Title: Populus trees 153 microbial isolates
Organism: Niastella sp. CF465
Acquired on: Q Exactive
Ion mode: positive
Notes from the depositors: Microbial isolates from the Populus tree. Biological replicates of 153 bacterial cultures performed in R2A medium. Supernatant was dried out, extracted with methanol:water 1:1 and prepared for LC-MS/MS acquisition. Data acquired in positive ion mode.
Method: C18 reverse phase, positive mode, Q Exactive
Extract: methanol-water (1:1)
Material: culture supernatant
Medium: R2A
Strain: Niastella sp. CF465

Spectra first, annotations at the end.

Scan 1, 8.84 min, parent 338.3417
100.076:117
107.086:101
109.101:253 [C8H13+]
111.080:140
111.117:308 [C8H15+]
114.091:188 [C6H12NO+]
121.101:241 [C9H13+]
123.117:178 [C9H15+]
125.096:142
125.133:114 [C9H17+]
128.107:159 [C7H14NO+]
135.117:353 [C10H15+]
137.133:81 [C10H17+]
139.112:111 [C9H15O+]
142.123:100 [C8H16NO+]
149.133:300 [C11H17+]
151.148:49 [C11H19+]
153.127:87 [C10H17O+]
156.138:67 [C9H18NO+]
163.148:197 [C12H19+]
167.143:59 [C11H19O+]
170.154:68 [C10H20NO+]
177.164:88 [C13H21+]
181.159:60 [C12H21O+]
184.170:56 [C11H22NO+]
191.179:70
198.185:56 [C12H24NO+]
205.195:62
233.226:51
240.232:48 [C15H30NO+ loss of C7H14]
254.248:50 [C16H32NO+ loss of C6H12]
303.305:592 [C22H39+ loss of H2O + NH3]
304.308:88
321.315:490 [C22H41O+ loss of NH3]
322.319:76
338.342:999 [C22H44NO+ precursor]
Scan 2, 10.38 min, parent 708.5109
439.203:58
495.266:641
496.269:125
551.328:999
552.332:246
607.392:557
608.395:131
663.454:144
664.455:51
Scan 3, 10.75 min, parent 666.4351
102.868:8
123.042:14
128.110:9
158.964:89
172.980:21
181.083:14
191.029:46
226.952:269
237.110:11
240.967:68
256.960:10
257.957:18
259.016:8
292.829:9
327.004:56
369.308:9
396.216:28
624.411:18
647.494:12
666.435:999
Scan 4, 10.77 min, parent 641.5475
114.055:36
115.087:999 [C5H11N2O+]
116.071:41 [C5H10NO2+]
116.090:29
131.082:222 [C5H11N2O2+]
141.066:27
158.964:34
159.077:39
226.952:122
233.227:20
240.967:43
317.903:26
347.306:111 [C22H39N2O+]
351.301:54 [C21H39N2O2+]
365.317:498 [C22H41N2O2+]
366.300:91 [C22H40NO3+]
366.320:94
369.311:33
381.312:124 [C22H41N2O3+]
382.315:23
383.327:173 [C22H43N2O3+]
384.331:32
399.323:59 [C22H43N2O4+]
641.547:193 [C37H73N2O6+ precursor]

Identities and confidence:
1 (338.3417): [M+H]+ of FA 22:1 amide, C22H43NO; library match, given at the level the spectrum supports.
2 (708.5109): Not annotated.
3 (666.4351): Unassigned.
4 (641.5475): Ion C37H73N2O6+, likely [M+H]+ of C37H72N2O6; structure open. Class: Carboxylic acids and derivatives. (p = 0.97)
